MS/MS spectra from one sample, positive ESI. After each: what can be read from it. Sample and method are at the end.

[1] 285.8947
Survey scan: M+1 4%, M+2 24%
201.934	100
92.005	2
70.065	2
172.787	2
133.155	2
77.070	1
Unknown. It comes off at 654 s. CE 53.

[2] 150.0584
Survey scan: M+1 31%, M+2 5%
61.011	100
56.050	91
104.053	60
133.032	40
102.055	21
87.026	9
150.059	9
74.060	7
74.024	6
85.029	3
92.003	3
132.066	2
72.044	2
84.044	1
Level 2: Methionine | C5H11NO2S | [M+H]+ | CSCCC(N)C(=O)O A positional isomer or stereoisomer could give the same spectrum. Compound class: Organic acids and derivatives > Carboxylic acids and derivatives. It comes off at 656 s. CE 53.
Peak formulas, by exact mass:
  150.059 = C5H12NO2S+ (precursor)
  133.032 = C5H9O2S+ (NH3 lost)
  104.053 = C4H10NS+ (CH2O2 lost)
  102.055 = C4H8NO2+ (CH4S lost)
  87.026 = C4H7S+ (CH5NO2 lost)
  85.029 = C4H5O2+ (CH7NS lost)
  84.044 = C4H6NO+ (CH6OS lost)
  74.060 = C3H8NO+ (C2H4OS lost)
  74.024 = C2H4NO2+ (C3H8S lost)
  61.011 = C2H5S+ (C3H7NO2 lost)
  56.050 = C3H6N+ (C2H6O2S lost)

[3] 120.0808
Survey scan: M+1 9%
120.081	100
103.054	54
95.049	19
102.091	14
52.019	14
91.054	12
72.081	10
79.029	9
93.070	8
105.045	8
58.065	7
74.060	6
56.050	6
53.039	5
The ion is C8H10N+. May be an in-source fragment. Estimated probability 1.00. It comes off at 657 s. CE 53.
Peak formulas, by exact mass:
  120.081 = C8H10N+ (precursor)
  103.054 = C8H7+ (NH3 lost)
  93.070 = C7H9+ (HCN lost)
  91.054 = C7H7+ (CH3N lost)
  56.050 = C3H6N+ (C5H4 lost)
  53.039 = C4H5+ (C4H5N lost)
  52.019 = C3H2N+ (C5H8 lost)

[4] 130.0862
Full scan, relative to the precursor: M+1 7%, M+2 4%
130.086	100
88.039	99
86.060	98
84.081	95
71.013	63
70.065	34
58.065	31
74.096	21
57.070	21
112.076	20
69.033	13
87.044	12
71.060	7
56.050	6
The ion is C6H12NO2+. Likely class: Carboxylic acids and derivatives. Estimated probability 1.00. It comes off at 660 s. CE 53.
Peak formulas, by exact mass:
  130.086 = C6H12NO2+ (precursor)
  112.076 = C6H10NO+ (H2O lost)
  88.039 = C3H6NO2+ (C3H6 lost)
  87.044 = C4H7O2+ (C2H5N lost)
  86.060 = C4H8NO+ (C2H4O lost)
  84.081 = C5H10N+ (CH2O2 lost)
  74.096 = C4H12N+ (C2O2 lost)
  71.013 = C3H3O2+ (C3H9N lost)
  70.065 = C4H8N+ (C2H4O2 lost)
  69.033 = C4H5O+ (C2H7NO lost)
  58.065 = C3H8N+ (C3H4O2 lost)
  57.070 = C4H9+ (C2H3NO2 lost)
  56.050 = C3H6N+ (C3H6O2 lost)

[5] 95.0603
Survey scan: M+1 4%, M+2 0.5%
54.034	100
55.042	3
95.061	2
The ion is C5H7N2+. May be an in-source fragment. Estimated probability 1.00. It comes off at 663 s. CE 53.
Peak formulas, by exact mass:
  95.061 = C5H7N2+ (precursor)
  54.034 = C3H4N+ (C2H3N lost)

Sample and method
Species: Mus musculus
Instrument: Thermo Q Exactive Orbitrap
Study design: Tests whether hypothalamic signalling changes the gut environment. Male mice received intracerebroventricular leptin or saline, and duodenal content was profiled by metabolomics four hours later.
Time: 4 h after injection
Material: duodenum intestinal content
Treatment: intracerebroventricular leptin
Dose: 3 µg per mouse
Sample metadata: sample source: Intestinal content
Project: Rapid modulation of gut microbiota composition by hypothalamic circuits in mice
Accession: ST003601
